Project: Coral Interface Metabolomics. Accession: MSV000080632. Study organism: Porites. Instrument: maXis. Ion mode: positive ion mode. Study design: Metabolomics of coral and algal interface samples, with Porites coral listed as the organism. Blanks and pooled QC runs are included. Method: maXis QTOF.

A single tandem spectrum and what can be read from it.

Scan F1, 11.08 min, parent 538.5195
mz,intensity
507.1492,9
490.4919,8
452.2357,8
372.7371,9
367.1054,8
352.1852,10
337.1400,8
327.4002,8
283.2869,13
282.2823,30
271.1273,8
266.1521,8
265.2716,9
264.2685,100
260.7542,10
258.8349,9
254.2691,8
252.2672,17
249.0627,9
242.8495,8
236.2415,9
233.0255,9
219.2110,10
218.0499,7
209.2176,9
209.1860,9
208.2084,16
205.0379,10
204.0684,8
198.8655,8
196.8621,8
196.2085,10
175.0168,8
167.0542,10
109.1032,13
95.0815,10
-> C34H68NO3+; most likely C34H67NO3 as [M+H]+. No structure assigned. Class: Sphingolipids. Confidence 0.90.
Fragment ions: 264.2685 C18H34N+ | 219.2110 C16H27+
